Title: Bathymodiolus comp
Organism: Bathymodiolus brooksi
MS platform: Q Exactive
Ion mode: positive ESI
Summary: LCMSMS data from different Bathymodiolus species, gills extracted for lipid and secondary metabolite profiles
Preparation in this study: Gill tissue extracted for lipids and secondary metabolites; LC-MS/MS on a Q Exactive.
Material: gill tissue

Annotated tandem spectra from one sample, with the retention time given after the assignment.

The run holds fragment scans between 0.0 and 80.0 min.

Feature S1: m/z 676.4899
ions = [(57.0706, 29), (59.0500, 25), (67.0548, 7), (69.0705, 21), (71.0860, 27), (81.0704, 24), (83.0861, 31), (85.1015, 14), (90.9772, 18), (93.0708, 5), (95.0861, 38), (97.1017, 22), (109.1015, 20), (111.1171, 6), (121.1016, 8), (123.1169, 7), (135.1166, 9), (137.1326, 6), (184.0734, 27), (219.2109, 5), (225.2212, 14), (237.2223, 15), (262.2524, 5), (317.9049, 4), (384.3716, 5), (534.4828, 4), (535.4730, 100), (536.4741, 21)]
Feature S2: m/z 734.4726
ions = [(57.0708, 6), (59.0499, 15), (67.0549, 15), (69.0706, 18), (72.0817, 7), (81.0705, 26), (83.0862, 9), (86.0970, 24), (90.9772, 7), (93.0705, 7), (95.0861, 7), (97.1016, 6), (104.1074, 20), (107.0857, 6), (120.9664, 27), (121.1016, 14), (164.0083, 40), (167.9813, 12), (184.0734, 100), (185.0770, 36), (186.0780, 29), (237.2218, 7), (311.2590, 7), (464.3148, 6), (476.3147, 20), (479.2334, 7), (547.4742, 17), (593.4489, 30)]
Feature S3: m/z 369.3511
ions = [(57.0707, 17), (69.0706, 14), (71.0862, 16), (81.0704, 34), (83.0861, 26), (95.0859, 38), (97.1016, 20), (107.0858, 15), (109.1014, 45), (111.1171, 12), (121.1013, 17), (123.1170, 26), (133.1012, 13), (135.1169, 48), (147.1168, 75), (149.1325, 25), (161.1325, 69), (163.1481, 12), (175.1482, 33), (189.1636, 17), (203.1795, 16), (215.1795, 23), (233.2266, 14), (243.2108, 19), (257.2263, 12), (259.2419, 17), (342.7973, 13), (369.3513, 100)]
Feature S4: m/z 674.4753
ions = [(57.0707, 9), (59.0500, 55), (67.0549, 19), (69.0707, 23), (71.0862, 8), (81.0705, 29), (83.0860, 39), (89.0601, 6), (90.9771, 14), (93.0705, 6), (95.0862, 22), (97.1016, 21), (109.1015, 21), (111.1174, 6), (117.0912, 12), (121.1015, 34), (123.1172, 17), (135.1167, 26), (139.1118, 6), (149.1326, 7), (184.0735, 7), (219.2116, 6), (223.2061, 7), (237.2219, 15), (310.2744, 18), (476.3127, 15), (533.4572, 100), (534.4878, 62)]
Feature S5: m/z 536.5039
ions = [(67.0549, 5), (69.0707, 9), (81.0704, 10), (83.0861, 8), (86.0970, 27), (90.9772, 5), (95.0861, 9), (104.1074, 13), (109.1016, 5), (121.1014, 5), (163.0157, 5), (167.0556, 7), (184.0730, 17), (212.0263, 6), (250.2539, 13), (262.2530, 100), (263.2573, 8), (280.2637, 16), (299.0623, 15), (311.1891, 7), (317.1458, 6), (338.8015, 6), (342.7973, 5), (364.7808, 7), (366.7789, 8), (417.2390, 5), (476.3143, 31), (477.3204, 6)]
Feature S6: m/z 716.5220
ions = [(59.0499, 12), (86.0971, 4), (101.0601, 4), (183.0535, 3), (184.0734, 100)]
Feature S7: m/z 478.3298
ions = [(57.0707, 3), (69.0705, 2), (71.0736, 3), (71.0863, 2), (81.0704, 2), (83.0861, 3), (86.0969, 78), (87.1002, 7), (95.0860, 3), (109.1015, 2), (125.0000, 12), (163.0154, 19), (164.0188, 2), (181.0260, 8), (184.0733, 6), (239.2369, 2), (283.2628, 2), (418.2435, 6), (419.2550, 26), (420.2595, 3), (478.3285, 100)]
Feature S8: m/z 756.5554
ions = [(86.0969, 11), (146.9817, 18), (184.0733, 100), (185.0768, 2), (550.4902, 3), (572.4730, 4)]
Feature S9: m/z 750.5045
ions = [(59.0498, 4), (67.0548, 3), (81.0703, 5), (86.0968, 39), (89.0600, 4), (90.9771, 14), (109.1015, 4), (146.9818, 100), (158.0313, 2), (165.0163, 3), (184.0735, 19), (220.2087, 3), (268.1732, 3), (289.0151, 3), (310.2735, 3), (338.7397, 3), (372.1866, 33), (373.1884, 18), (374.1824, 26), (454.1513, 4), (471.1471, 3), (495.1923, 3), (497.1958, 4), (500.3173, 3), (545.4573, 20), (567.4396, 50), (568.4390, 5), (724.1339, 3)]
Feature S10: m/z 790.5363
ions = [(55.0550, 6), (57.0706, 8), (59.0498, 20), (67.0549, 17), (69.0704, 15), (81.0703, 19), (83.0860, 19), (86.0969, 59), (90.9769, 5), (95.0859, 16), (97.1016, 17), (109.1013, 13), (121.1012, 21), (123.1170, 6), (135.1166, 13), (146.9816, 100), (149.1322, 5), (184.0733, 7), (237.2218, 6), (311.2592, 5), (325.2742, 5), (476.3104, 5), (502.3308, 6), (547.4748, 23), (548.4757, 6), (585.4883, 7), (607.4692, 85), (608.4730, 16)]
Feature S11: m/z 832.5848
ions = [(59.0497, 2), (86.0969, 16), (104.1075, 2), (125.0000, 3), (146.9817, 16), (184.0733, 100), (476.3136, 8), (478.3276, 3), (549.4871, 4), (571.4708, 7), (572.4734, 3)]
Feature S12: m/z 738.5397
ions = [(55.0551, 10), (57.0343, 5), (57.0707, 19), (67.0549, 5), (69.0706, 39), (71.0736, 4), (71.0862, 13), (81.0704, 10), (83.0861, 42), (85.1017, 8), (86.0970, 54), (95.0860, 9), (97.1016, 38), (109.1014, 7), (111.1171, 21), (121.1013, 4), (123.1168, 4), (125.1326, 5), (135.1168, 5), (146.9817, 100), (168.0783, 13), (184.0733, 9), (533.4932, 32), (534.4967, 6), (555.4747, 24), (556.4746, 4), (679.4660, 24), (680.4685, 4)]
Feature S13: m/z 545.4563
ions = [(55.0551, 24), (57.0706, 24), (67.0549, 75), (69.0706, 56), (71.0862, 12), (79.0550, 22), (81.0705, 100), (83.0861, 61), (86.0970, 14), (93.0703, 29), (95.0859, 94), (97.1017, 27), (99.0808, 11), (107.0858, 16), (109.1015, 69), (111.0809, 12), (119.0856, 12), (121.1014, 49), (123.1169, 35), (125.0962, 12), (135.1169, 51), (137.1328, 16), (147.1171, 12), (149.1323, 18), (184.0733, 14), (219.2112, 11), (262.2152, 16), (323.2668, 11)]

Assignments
S1 (676.4899): Ion formula C36H71NO8P+; adduct and structure open. Likely class: Glycerophospholipids. Elutes at 3755 s.
Peaks: m/z 535.4730 C34H63O4+ | m/z 237.2223 C16H29O+ | m/z 225.2212 C15H29O+ | m/z 219.2109 C16H27+ | m/z 184.0734 C5H15NO4P+ | m/z 137.1326 C10H17+ | m/z 135.1166 C10H15+ | m/z 123.1169 C9H15+ | m/z 121.1016 C9H13+ | m/z 111.1171 C8H15+ | m/z 109.1015 C8H13+ | m/z 97.1017 C7H13+ | m/z 95.0861 C7H11+ | m/z 93.0708 C7H9+ | m/z 85.1015 C6H13+ | m/z 83.0861 C6H11+ | m/z 81.0704 C6H9+ | m/z 71.0860 C5H11+ | m/z 69.0705 C5H9+ | m/z 67.0548 C5H7+ | m/z 59.0500 C3H7O+ | m/z 57.0706 C4H9+
S2 (734.4726): The ion is best explained as C41H69NO8P+. Elutes at 3537 s.
Peaks: m/z 547.4742 C35H63O4+ | m/z 476.3147 C24H47NO6P+ | m/z 464.3148 C23H47NO6P+ | m/z 311.2590 C19H35O3+ | m/z 237.2218 C16H29O+ | m/z 184.0734 C5H15NO4P+ | m/z 121.1016 C9H13+ | m/z 107.0857 C8H11+ | m/z 104.1074 C5H14NO+ | m/z 97.1016 C7H13+ | m/z 95.0861 C7H11+ | m/z 93.0705 C7H9+ | m/z 86.0970 C5H12N+ | m/z 83.0862 C6H11+ | m/z 81.0705 C6H9+ | m/z 72.0817 C4H10N+ | m/z 69.0706 C5H9+ | m/z 67.0549 C5H7+ | m/z 59.0499 C3H7O+ | m/z 57.0708 C4H9+
S3 (369.3511): Ion formula C27H45+; adduct and structure open. Likely class: Steroids and steroid derivatives. Elutes at 3181 s.
Peaks: m/z 369.3513 C27H45+ (precursor) | m/z 259.2419 C19H31+ | m/z 257.2263 C19H29+ | m/z 243.2108 C18H27+ | m/z 233.2266 C17H29+ | m/z 215.1795 C16H23+ | m/z 203.1795 C15H23+ | m/z 189.1636 C14H21+ | m/z 175.1482 C13H19+ | m/z 163.1481 C12H19+ | m/z 161.1325 C12H17+ | m/z 149.1325 C11H17+ | m/z 147.1168 C11H15+ | m/z 135.1169 C10H15+ | m/z 133.1012 C10H13+ | m/z 123.1170 C9H15+ | m/z 121.1013 C9H13+ | m/z 111.1171 C8H15+ | m/z 109.1014 C8H13+ | m/z 107.0858 C8H11+ | m/z 97.1016 C7H13+ | m/z 95.0859 C7H11+ | m/z 83.0861 C6H11+ | m/z 81.0704 C6H9+ | m/z 71.0862 C5H11+ | m/z 69.0706 C5H9+ | m/z 57.0707 C4H9+
S4 (674.4753): Ion formula C36H69NO8P+; adduct and structure open. Likely class: Glycerophospholipids. Elutes at 3396 s.
Peaks: m/z 534.4878 C34H64NO3+ | m/z 533.4572 C34H61O4+ | m/z 310.2744 C19H36NO2+ | m/z 237.2219 C16H29O+ | m/z 223.2061 C15H27O+ | m/z 219.2116 C16H27+ | m/z 184.0735 C5H15NO4P+ | m/z 149.1326 C11H17+ | m/z 139.1118 C9H15O+ | m/z 135.1167 C10H15+ | m/z 123.1172 C9H15+ | m/z 121.1015 C9H13+ | m/z 117.0912 C6H13O2+ | m/z 111.1174 C8H15+ | m/z 109.1015 C8H13+ | m/z 97.1016 C7H13+ | m/z 95.0862 C7H11+ | m/z 93.0705 C7H9+ | m/z 83.0860 C6H11+ | m/z 81.0705 C6H9+ | m/z 71.0862 C5H11+ | m/z 69.0707 C5H9+ | m/z 67.0549 C5H7+ | m/z 59.0500 C3H7O+ | m/z 57.0707 C4H9+
S5 (536.5039): C34H66NO3+; most likely C34H65NO3 as [M+H]+. No structure assigned. Elutes at 3342 s.
Peaks: m/z 280.2637 C18H34NO+ | m/z 262.2530 C18H32N+ | m/z 250.2539 C17H32N+ | m/z 121.1014 C9H13+ | m/z 109.1016 C8H13+ | m/z 104.1074 C5H14NO+ | m/z 95.0861 C7H11+ | m/z 86.0970 C5H12N+ | m/z 83.0861 C6H11+ | m/z 81.0704 C6H9+ | m/z 69.0707 C5H9+ | m/z 67.0549 C5H7+
S6 (716.5220): Ion formula C39H75NO8P+; adduct and structure open. Likely class: Glycerophospholipids. Elutes at 3187 s.
Peaks: m/z 184.0734 C5H15NO4P+ | m/z 101.0601 C5H9O2+ | m/z 86.0971 C5H12N+ | m/z 59.0499 C3H7O+
S7 (478.3298): Lipid LPC 16:0 (C24H50NO7P, [M+H-H2O]+); chains and positions are not fixed. Elutes at 3438 s.
Peaks: m/z 478.3285 C24H49NO6P+ (precursor) | m/z 184.0733 C5H15NO4P+ | m/z 181.0260 C5H10O5P+ | m/z 163.0154 C5H8O4P+ | m/z 125.0000 C2H6O4P+ | m/z 95.0860 C7H11+ | m/z 86.0969 C5H12N+
S8 (756.5554): C42H79NO8P+; most likely C42H78NO8P as [M+H]+. No structure assigned. Likely class: Glycerophospholipids. Elutes at 3907 s.
Peaks: m/z 184.0733 C5H15NO4P+ | m/z 86.0969 C5H12N+
S9 (750.5045): Lipid PC 32:3 (C40H74NO8P, [M+Na]+); chains and positions are not fixed. Elutes at 3210 s.
Peaks: m/z 373.1884 C21H27NO5+• | m/z 146.9818 C2H5NaO4P+ | m/z 86.0968 C5H12N+ | m/z 81.0703 C6H9+
S10 (790.5363): C43H78NNaO8P+; most likely C43H78NO8P as [M+Na]+. No structure assigned. Likely class: Glycerophospholipids. Elutes at 3658 s.
Peaks: m/z 547.4748 C35H63O4+ | m/z 502.3308 C26H49NO6P+ | m/z 325.2742 C20H37O3+ | m/z 311.2592 C19H35O3+ | m/z 237.2218 C16H29O+ | m/z 149.1322 C11H17+ | m/z 146.9816 C2H5NaO4P+ | m/z 135.1166 C10H15+ | m/z 123.1170 C9H15+ | m/z 121.1012 C9H13+ | m/z 109.1013 C8H13+ | m/z 97.1016 C7H13+ | m/z 95.0859 C7H11+ | m/z 86.0969 C5H12N+ | m/z 83.0860 C6H11+ | m/z 81.0703 C6H9+ | m/z 69.0704 C5H9+ | m/z 67.0549 C5H7+ | m/z 59.0498 C3H7O+ | m/z 57.0706 C4H9+ | m/z 55.0550 C4H7+
S11 (832.5848): C48H83NO8P+; most likely C48H82NO8P as [M+H]+. No structure assigned. Likely class: Glycerophospholipids. Elutes at 3910 s.
Peaks: m/z 476.3136 C24H47NO6P+ | m/z 184.0733 C5H15NO4P+ | m/z 86.0969 C5H12N+
S12 (738.5397): C40H78NNaO7P+; most likely C40H78NO7P as [M+Na]+. No structure assigned. Likely class: Glycerophospholipids. Elutes at 3789 s.
Peaks: m/z 555.4747 C35H64NaO3+ | m/z 146.9817 C2H5NaO4P+ | m/z 135.1168 C10H15+ | m/z 125.1326 C9H17+ | m/z 123.1168 C9H15+ | m/z 111.1171 C8H15+ | m/z 109.1014 C8H13+ | m/z 97.1016 C7H13+ | m/z 95.0860 C7H11+ | m/z 86.0970 C5H12N+ | m/z 85.1017 C6H13+ | m/z 83.0861 C6H11+ | m/z 81.0704 C6H9+ | m/z 71.0862 C5H11+ | m/z 69.0706 C5H9+ | m/z 67.0549 C5H7+ | m/z 57.0707 C4H9+ | m/z 57.0343 C3H5O+ | m/z 55.0551 C4H7+
S13 (545.4563): The ion is best explained as C35H61O4+. Elutes at 3817 s.
Peaks: m/z 219.2112 C16H27+ | m/z 184.0733 C9H12O4+• | m/z 149.1323 C11H17+ | m/z 147.1171 C11H15+ | m/z 137.1328 C10H17+ | m/z 135.1169 C10H15+ | m/z 125.0962 C8H13O+ | m/z 123.1169 C9H15+ | m/z 121.1014 C9H13+ | m/z 119.0856 C9H11+ | m/z 111.0809 C7H11O+ | m/z 109.1015 C8H13+ | m/z 107.0858 C8H11+ | m/z 99.0808 C6H11O+ | m/z 97.1017 C7H13+ | m/z 95.0859 C7H11+ | m/z 93.0703 C7H9+ | m/z 83.0861 C6H11+ | m/z 81.0705 C6H9+ | m/z 79.0550 C6H7+ | m/z 71.0862 C5H11+ | m/z 69.0706 C5H9+ | m/z 67.0549 C5H7+ | m/z 57.0706 C4H9+ | m/z 55.0551 C4H7+
